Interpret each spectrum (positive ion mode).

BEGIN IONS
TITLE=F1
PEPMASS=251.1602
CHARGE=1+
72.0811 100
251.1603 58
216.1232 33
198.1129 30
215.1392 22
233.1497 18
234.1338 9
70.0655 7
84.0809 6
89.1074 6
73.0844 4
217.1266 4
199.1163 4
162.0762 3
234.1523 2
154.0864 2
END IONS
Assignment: Ion C10H23N2O5+, likely [M+H]+ of C10H22N2O5; structure open. Confidence 1.00. RT 0.2 min.
Structure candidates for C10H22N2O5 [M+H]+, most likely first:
0.05 NCCCCNCC(=O)C(O)C(O)C(O)CO (in silico)
0.04 NCCCCNC1C(O)OC(CO)C(O)C1O (in silico)
0.04 NCCCCNCC1(O)OC(CO)C(O)C1O (in silico)
0.03 NCCCCNC(C=O)C(O)C(O)C(O)CO (in silico)
0.84 none of these
Fragment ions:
70.0655 = C4H8N+
72.0811 = C4H10N+
84.0809 = C5H10N+
89.1074 = C4H13N2+
198.1129 = C10H16NO3+
215.1392 = C10H19N2O3+
216.1232 = C10H18NO4+
233.1497 = C10H21N2O4+
234.1338 = C10H20NO5+
251.1603 = C10H23N2O5+ precursor

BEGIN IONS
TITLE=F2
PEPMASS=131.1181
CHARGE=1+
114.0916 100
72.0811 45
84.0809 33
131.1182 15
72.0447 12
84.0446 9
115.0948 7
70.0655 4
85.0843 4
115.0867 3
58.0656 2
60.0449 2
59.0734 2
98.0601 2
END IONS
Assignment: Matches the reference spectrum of N-acetylputrescine. Formula C6H14N2O, ion [M+H]+, structure NCCCCNC(C)=O. RT 0.3 min.
Fragment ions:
60.0449 = C2H6NO+
72.0447 = C3H6NO+
72.0811 = C4H10N+ (piece *CCCCN)
84.0809 = C5H10N+
114.0916 = C6H12NO+
115.0867 = C5H11N2O+
131.1182 = C6H15N2O+ precursor

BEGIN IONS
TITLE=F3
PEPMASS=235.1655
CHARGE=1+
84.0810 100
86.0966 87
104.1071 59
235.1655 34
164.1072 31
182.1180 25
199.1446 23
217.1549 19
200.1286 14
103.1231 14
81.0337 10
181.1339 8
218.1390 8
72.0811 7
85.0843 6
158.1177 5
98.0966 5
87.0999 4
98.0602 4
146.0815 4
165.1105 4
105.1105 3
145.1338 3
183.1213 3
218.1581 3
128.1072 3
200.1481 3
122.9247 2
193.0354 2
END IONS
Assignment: Ion C10H23N2O4+, likely [M+H]+ of C10H22N2O4; structure open. Confidence 0.92. RT 0.2 min.
Fragment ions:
72.0811 = C4H10N+
81.0337 = C5H5O+
84.0810 = C5H10N+
86.0966 = C5H12N+
98.0966 = C6H12N+
103.1231 = C5H15N2+
104.1071 = C5H14NO+
158.1177 = C8H16NO2+
164.1072 = C10H14NO+
181.1339 = C10H17N2O+
182.1180 = C10H16NO2+
199.1446 = C10H19N2O2+
200.1286 = C10H18NO3+
217.1549 = C10H21N2O3+
218.1390 = C10H20NO4+
235.1655 = C10H23N2O4+ precursor

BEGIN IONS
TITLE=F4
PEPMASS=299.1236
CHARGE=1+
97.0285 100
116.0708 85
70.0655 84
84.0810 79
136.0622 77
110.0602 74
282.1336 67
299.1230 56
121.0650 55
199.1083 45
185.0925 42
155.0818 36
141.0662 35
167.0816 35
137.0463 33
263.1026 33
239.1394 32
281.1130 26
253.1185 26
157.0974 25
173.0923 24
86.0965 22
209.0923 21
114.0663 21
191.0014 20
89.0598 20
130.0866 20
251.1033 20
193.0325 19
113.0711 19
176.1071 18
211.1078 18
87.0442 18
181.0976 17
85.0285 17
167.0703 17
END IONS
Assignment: Ion C13H19N2O6+, likely [M+H]+ of C13H18N2O6; structure open. Confidence 0.78. RT 0.4 min.
Fragment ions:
70.0655 = C4H8N+
84.0810 = C5H10N+
85.0285 = C4H5O2+
86.0965 = C5H12N+
87.0442 = C4H7O2+
89.0598 = C4H9O2+
97.0285 = C5H5O2+
110.0602 = C6H8NO+
113.0711 = C5H9N2O+
116.0708 = C5H10NO2+
121.0650 = C8H9O+
130.0866 = C6H12NO2+
141.0662 = C6H9N2O2+
155.0818 = C7H11N2O2+
157.0974 = C7H13N2O2+
167.0703 = C9H11O3+
167.0816 = C8H11N2O2+
173.0923 = C7H13N2O3+
176.1071 = C11H14NO+
181.0976 = C9H13N2O2+
185.0925 = C8H13N2O3+
199.1083 = C9H15N2O3+
209.0923 = C10H13N2O3+
211.1078 = C10H15N2O3+
251.1033 = C12H15N2O4+
253.1185 = C12H17N2O4+
263.1026 = C13H15N2O4+
281.1130 = C13H17N2O5+
299.1230 = C13H19N2O6+ precursor

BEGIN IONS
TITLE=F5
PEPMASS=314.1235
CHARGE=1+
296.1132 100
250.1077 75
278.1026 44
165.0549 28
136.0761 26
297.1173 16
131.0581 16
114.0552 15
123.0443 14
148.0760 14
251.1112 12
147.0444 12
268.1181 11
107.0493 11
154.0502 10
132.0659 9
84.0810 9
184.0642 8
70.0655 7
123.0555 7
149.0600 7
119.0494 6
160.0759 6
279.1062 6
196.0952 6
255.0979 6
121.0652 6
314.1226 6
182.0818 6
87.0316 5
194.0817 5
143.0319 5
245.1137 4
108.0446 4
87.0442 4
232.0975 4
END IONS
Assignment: Ion C14H20NO7+, likely [M+H]+ of C14H19NO7; structure open. Class: Carboxylic acids and derivatives. Confidence 0.99. RT 0.4 min.
Structure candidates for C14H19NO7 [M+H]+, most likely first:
0.13 O=C(O)C(Cc1ccc(O)cc1)NCC1(O)OCC(O)C1O (in silico)
0.06 O=C(O)C(Cc1ccc(O)cc1)NCC(=O)C(O)C(O)CO (in silico)
0.81 none of these
Fragment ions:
70.0655 = C4H8N+
84.0810 = C5H10N+
87.0442 = C4H7O2+
107.0493 = C7H7O+
108.0446 = C6H6NO+
114.0552 = C5H8NO2+
119.0494 = C8H7O+
121.0652 = C8H9O+
123.0443 = C7H7O2+
132.0659 = C5H10NO3+
136.0761 = C8H10NO+
147.0444 = C9H7O2+
148.0760 = C9H10NO+
149.0600 = C9H9O2+
154.0502 = C7H8NO3+
160.0759 = C10H10NO+
165.0549 = C9H9O3+
182.0818 = C9H12NO3+
194.0817 = C10H12NO3+
250.1077 = C13H16NO4+
268.1181 = C13H18NO5+
278.1026 = C14H16NO5+
296.1132 = C14H18NO6+
314.1226 = C14H20NO7+ precursor

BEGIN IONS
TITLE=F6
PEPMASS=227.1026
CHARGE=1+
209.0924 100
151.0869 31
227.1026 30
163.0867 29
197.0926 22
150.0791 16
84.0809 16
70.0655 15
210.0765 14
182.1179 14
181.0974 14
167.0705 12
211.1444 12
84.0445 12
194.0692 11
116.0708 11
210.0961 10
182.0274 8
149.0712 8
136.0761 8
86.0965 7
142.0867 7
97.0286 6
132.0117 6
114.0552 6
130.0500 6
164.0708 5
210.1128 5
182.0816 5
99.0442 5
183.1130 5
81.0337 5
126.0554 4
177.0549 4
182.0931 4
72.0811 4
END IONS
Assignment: Ion C10H15N2O4+, likely [M+H]+ of C10H14N2O4; structure open. Confidence 0.91. RT 0.4 min.
Structure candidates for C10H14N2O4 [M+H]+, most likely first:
0.08 O=C(O)CCC1=NCC(CCC(=O)O)=NC1
0.05 Cyclo(Pro-Glu), O=C(O)CCC1NC(=O)C2CCCN2C1=O
0.87 none of these
Fragment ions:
70.0655 = C4H8N+
72.0811 = C4H10N+
81.0337 = C5H5O+
84.0445 = C4H6NO+
84.0809 = C5H10N+
86.0965 = C5H12N+
97.0286 = C5H5O2+
99.0442 = C5H7O2+
114.0552 = C5H8NO2+
116.0708 = C5H10NO2+
126.0554 = C6H8NO2+
130.0500 = C5H8NO3+
136.0761 = C8H10NO+
142.0867 = C7H12NO2+
149.0712 = C8H9N2O+
150.0791 = C8H10N2O+•
151.0869 = C8H11N2O+
163.0867 = C9H11N2O+
164.0708 = C9H10NO2+
167.0705 = C9H11O3+
181.0974 = C9H13N2O2+
182.0816 = C9H12NO3+
183.1130 = C9H15N2O2+
194.0692 = C9H10N2O3+•
197.0926 = C9H13N2O3+
209.0924 = C10H13N2O3+
210.0765 = C10H12NO4+
227.1026 = C10H15N2O4+ precursor

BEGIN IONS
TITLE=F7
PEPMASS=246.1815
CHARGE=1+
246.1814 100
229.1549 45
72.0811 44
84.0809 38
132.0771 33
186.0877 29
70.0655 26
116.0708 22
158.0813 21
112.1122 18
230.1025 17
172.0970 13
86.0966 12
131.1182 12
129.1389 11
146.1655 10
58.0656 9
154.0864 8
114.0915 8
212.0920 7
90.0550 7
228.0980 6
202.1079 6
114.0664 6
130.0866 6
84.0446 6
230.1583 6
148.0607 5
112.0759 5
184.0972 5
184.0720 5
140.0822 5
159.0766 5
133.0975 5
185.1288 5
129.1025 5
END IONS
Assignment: Ion C11H24N3O3+, likely [M+H]+ of C11H23N3O3; structure open. Confidence 0.94. RT 0.2 min.
Structure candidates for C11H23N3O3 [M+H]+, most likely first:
0.45 N8-succinylspermidine, NCCCNCCCCNC(=O)CCC(=O)O
0.55 none of these
Fragment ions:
58.0656 = C3H8N+
70.0655 = C4H8N+
72.0811 = C4H10N+
84.0446 = C4H6NO+
84.0809 = C5H10N+
86.0966 = C5H12N+
90.0550 = C3H8NO2+
112.0759 = C6H10NO+
112.1122 = C7H14N+
114.0664 = C4H8N3O+
114.0915 = C6H12NO+
116.0708 = C5H10NO2+
129.1025 = C6H13N2O+
129.1389 = C7H17N2+
130.0866 = C6H12NO2+
131.1182 = C6H15N2O+
132.0771 = C4H10N3O2+
133.0975 = C5H13N2O2+
146.1655 = C7H20N3+
154.0864 = C8H12NO2+
158.0813 = C7H12NO3+
159.0766 = C6H11N2O3+
172.0970 = C8H14NO3+
185.1288 = C9H17N2O2+
229.1549 = C11H21N2O3+
246.1814 = C11H24N3O3+ precursor

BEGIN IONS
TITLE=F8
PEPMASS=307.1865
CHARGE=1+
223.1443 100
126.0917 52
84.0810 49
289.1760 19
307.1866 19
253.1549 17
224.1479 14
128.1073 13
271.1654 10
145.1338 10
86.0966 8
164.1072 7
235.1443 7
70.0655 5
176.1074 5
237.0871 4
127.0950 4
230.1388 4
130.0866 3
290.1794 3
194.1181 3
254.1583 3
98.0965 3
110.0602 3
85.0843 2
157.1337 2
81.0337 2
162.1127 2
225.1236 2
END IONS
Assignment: Ion C13H27N2O6+, likely [M+H]+ of C13H26N2O6; structure open. Class: Organooxygen compounds. Confidence 0.99. RT 0.3 min.
Structure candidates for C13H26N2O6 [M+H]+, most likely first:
0.18 CC(=O)NCCCCCNCC(=O)C(O)C(O)C(O)CO (in silico)
0.03 CC(=O)NCCCCCNCC1(O)OC(CO)C(O)C1O (in silico)
0.79 none of these
Fragment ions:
70.0655 = C4H8N+
84.0810 = C5H10N+
86.0966 = C5H12N+
126.0917 = C7H12NO+
128.1073 = C7H14NO+
145.1338 = C7H17N2O+
164.1072 = C10H14NO+
176.1074 = C11H14NO+
223.1443 = C12H19N2O2+
235.1443 = C13H19N2O2+
253.1549 = C13H21N2O3+
271.1654 = C13H23N2O4+
289.1760 = C13H25N2O5+
307.1866 = C13H27N2O6+ precursor

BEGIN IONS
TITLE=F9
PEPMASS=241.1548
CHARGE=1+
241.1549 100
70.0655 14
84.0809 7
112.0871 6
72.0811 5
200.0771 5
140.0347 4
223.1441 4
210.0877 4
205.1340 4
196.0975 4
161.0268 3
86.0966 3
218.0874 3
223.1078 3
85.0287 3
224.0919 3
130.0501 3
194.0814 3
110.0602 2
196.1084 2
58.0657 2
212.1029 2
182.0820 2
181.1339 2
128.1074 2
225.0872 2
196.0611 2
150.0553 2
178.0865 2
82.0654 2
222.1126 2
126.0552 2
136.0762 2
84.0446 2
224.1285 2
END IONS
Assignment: Ion formula C12H21N2O3+; adduct and structure open. Confidence 0.98. RT 0.4 min.
Fragment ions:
58.0657 = C3H8N+
70.0655 = C4H8N+
72.0811 = C4H10N+
82.0654 = C5H8N+
84.0446 = C4H6NO+
84.0809 = C5H10N+
85.0287 = C4H5O2+
86.0966 = C5H12N+
110.0602 = C6H8NO+
126.0552 = C6H8NO2+
128.1074 = C7H14NO+
130.0501 = C5H8NO3+
136.0762 = C8H10NO+
140.0347 = C6H6NO3+
178.0865 = C10H12NO2+
181.1339 = C10H17N2O+
182.0820 = C9H12NO3+
196.0975 = C10H14NO3+
205.1340 = C12H17N2O+
223.1441 = C12H19N2O2+
224.1285 = C12H18NO3+
241.1549 = C12H21N2O3+ precursor

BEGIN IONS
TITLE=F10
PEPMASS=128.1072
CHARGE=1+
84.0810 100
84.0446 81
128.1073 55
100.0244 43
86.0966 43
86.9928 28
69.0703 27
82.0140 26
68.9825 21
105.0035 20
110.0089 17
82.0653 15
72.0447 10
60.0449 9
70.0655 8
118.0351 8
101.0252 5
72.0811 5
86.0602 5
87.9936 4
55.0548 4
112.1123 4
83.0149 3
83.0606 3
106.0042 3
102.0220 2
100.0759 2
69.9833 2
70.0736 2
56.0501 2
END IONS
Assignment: Ion formula C7H14NO+; adduct and structure open. Confidence 0.99. RT 0.3 min.
Fragment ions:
55.0548 = C4H7+
60.0449 = C2H6NO+
69.0703 = C5H9+
70.0655 = C4H8N+
72.0447 = C3H6NO+
72.0811 = C4H10N+
82.0653 = C5H8N+
84.0446 = C4H6NO+
84.0810 = C5H10N+
86.0602 = C4H8NO+
86.0966 = C5H12N+
128.1073 = C7H14NO+ precursor

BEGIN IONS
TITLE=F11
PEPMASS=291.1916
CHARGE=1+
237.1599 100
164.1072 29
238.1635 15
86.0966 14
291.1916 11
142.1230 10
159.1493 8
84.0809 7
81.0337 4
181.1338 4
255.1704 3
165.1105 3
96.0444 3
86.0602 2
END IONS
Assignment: Best ion formula, uncertain: C13H27N2O5+. Confidence 0.51. RT 0.4 min.
Structure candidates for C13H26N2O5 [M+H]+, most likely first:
0.13 CCC(=O)NCCCCCNCC(=O)C(O)C(O)CO (in silico)
0.87 none of these
Fragment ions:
81.0337 = C5H5O+
84.0809 = C5H10N+
86.0966 = C5H12N+
142.1230 = C8H16NO+
159.1493 = C8H19N2O+
164.1072 = C10H14NO+
237.1599 = C13H21N2O2+
291.1916 = C13H27N2O5+ precursor

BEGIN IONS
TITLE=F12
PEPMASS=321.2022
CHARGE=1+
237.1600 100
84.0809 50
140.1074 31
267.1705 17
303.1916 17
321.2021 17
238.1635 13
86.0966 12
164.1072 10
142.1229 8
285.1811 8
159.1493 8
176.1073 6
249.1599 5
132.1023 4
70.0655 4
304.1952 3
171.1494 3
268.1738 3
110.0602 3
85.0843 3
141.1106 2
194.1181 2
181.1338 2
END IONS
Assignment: Ion C14H29N2O6+, likely [M+H]+ of C14H28N2O6; structure open. Confidence 0.97. RT 0.4 min.
Structure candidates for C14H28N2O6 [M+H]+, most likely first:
0.20 CCC(=O)NCCCCCNCC(=O)C(O)C(O)C(O)CO (in silico)
0.80 none of these
Fragment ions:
84.0809 = C5H10N+
86.0966 = C5H12N+
132.1023 = C6H14NO2+
140.1074 = C8H14NO+
142.1229 = C8H16NO+
159.1493 = C8H19N2O+
164.1072 = C10H14NO+
176.1073 = C11H14NO+
237.1600 = C13H21N2O2+
249.1599 = C14H21N2O2+
267.1705 = C14H23N2O3+
285.1811 = C14H25N2O4+
303.1916 = C14H27N2O5+
321.2021 = C14H29N2O6+ precursor

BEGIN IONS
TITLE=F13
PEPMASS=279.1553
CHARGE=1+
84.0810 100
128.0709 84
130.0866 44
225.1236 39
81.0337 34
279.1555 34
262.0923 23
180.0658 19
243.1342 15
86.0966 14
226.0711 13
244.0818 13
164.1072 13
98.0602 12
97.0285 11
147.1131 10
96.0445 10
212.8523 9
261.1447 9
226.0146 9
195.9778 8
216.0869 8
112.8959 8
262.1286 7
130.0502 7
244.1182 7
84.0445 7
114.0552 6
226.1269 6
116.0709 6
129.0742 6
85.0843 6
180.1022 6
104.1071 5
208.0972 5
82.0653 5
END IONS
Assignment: Ion C11H23N2O6+, likely [M+H]+ of C11H22N2O6; structure open. Confidence 0.96. RT 0.2 min.
Structure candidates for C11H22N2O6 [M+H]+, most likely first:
0.40 NC(CCCCNCC(=O)C(O)C(O)CO)C(=O)O
0.23 NC(CCCCNCC1(O)OCC(O)C1O)C(=O)O
0.37 none of these
Fragment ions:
81.0337 = C5H5O+
82.0653 = C5H8N+
84.0445 = C4H6NO+
84.0810 = C5H10N+
86.0966 = C5H12N+
96.0445 = C5H6NO+
97.0285 = C5H5O2+
98.0602 = C5H8NO+
104.1071 = C5H14NO+
114.0552 = C5H8NO2+
116.0709 = C5H10NO2+
128.0709 = C6H10NO2+
130.0502 = C5H8NO3+
130.0866 = C6H12NO2+
147.1131 = C6H15N2O2+
164.1072 = C10H14NO+
180.0658 = C9H10NO3+
180.1022 = C10H14NO2+
208.0972 = C11H14NO3+
216.0869 = C9H14NO5+
225.1236 = C11H17N2O3+
243.1342 = C11H19N2O4+
244.1182 = C11H18NO5+
261.1447 = C11H21N2O5+
262.1286 = C11H20NO6+
279.1555 = C11H23N2O6+ precursor

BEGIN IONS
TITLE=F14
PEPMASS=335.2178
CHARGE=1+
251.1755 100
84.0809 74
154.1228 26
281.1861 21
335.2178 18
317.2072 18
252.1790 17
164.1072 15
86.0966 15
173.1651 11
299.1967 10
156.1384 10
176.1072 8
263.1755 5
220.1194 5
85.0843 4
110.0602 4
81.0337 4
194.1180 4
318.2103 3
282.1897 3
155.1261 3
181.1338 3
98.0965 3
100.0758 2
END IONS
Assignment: Ion C15H31N2O6+, likely [M+H]+ of C15H30N2O6; structure open. Confidence 0.98. RT 0.5 min.
Structure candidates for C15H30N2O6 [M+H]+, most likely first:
0.11 CCCC(=O)NCCCCCNCC(=O)C(O)C(O)C(O)CO (in silico)
0.89 none of these
Fragment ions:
84.0809 = C5H10N+
86.0966 = C5H12N+
154.1228 = C9H16NO+
156.1384 = C9H18NO+
164.1072 = C10H14NO+
173.1651 = C9H21N2O+
176.1072 = C11H14NO+
251.1755 = C14H23N2O2+
263.1755 = C15H23N2O2+
281.1861 = C15H25N2O3+
299.1967 = C15H27N2O4+
317.2072 = C15H29N2O5+
335.2178 = C15H31N2O6+ precursor

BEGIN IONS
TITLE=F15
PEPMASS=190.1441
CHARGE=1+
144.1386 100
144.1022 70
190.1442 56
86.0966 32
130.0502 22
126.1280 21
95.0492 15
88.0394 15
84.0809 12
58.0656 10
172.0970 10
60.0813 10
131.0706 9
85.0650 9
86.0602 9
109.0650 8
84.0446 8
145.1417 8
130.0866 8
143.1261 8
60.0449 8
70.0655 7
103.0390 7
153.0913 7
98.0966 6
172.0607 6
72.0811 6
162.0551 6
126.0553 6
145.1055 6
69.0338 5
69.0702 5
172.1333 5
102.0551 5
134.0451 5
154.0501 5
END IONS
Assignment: Ion C9H20NO3+, likely [M+H]+ of C9H19NO3; structure open. Confidence 0.97. RT 0.4 min.
Structure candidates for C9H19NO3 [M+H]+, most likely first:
0.10 CCC(C)C(NC(C)CO)C(=O)O
0.90 none of these
Fragment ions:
58.0656 = C3H8N+
60.0449 = C2H6NO+
60.0813 = C3H10N+
69.0338 = C4H5O+
69.0702 = C5H9+
70.0655 = C4H8N+
72.0811 = C4H10N+
84.0446 = C4H6NO+
84.0809 = C5H10N+
85.0650 = C5H9O+
86.0602 = C4H8NO+
86.0966 = C5H12N+
88.0394 = C3H6NO2+
95.0492 = C6H7O+
98.0966 = C6H12N+
102.0551 = C4H8NO2+
103.0390 = C4H7O3+
109.0650 = C7H9O+
126.1280 = C8H16N+
130.0866 = C6H12NO2+
131.0706 = C6H11O3+
144.1022 = C7H14NO2+
144.1386 = C8H18NO+
172.1333 = C9H18NO2+
190.1442 = C9H20NO3+ precursor

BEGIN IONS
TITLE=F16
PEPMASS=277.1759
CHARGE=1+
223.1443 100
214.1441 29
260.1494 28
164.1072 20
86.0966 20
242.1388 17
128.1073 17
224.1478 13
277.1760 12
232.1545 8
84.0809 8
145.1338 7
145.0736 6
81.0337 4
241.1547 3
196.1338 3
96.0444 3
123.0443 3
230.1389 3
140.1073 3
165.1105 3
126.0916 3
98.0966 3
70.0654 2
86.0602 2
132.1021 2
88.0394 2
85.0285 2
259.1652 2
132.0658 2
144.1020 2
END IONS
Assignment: Best ion formula, uncertain: C12H25N2O5+. Confidence 0.78. RT 0.5 min.
Fragment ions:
84.0809 = C5H10N+
86.0966 = C5H12N+
128.1073 = C7H14NO+
145.1338 = C7H17N2O+
164.1072 = C10H14NO+
214.1441 = C11H20NO3+
223.1443 = C12H19N2O2+
232.1545 = C11H22NO4+
242.1388 = C12H20NO4+
260.1494 = C12H22NO5+
277.1760 = C12H25N2O5+ precursor

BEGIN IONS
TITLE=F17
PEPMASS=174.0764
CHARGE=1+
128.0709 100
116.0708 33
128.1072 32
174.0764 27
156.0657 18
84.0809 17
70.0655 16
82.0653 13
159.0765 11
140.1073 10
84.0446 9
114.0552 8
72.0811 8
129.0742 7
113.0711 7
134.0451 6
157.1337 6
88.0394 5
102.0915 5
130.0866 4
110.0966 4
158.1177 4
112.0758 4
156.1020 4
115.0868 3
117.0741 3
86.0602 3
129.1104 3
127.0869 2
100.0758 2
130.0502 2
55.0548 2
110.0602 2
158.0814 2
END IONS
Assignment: Ion C7H12NO4+, likely [M+H]+ of C7H11NO4; structure open. Confidence 0.92. RT 0.3 min.
Fragment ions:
70.0655 = C4H8N+
72.0811 = C4H10N+
82.0653 = C5H8N+
84.0446 = C4H6NO+
84.0809 = C5H10N+
88.0394 = C3H6NO2+
102.0915 = C5H12NO+
114.0552 = C5H8NO2+
116.0708 = C5H10NO2+
128.0709 = C6H10NO2+
130.0866 = C6H12NO2+
134.0451 = C4H8NO4+
156.0657 = C7H10NO3+
174.0764 = C7H12NO4+ precursor

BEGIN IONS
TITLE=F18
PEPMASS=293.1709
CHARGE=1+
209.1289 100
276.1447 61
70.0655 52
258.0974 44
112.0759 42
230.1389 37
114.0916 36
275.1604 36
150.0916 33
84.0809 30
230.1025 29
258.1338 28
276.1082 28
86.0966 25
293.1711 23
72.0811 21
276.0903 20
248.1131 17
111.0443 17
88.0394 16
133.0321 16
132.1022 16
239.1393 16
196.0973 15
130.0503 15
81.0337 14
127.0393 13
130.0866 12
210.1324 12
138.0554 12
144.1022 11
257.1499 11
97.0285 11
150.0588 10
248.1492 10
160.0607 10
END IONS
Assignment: Ion C12H25N2O6+, likely [M+H]+ of C12H24N2O6; structure open. Confidence 0.95. RT 0.3 min.
Fragment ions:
70.0655 = C4H8N+
72.0811 = C4H10N+
81.0337 = C5H5O+
84.0809 = C5H10N+
86.0966 = C5H12N+
88.0394 = C3H6NO2+
97.0285 = C5H5O2+
111.0443 = C6H7O2+
112.0759 = C6H10NO+
114.0916 = C6H12NO+
127.0393 = C6H7O3+
130.0503 = C5H8NO3+
130.0866 = C6H12NO2+
132.1022 = C6H14NO2+
138.0554 = C7H8NO2+
144.1022 = C7H14NO2+
150.0916 = C9H12NO+
160.0607 = C6H10NO4+
196.0973 = C10H14NO3+
209.1289 = C11H17N2O2+
230.1025 = C10H16NO5+
230.1389 = C11H20NO4+
239.1393 = C12H19N2O3+
248.1131 = C10H18NO6+
248.1492 = C11H22NO5+
257.1499 = C12H21N2O4+
258.1338 = C12H20NO5+
275.1604 = C12H23N2O5+
276.1447 = C12H22NO6+
293.1711 = C12H25N2O6+ precursor

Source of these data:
Organism: Homo sapiens
Acquired on: Q Exactive
Study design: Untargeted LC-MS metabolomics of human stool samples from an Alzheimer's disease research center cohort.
Material: stool
Data set: U19 Stanford ADRC Samples
Tags: metabolomics, stool samples
Accession: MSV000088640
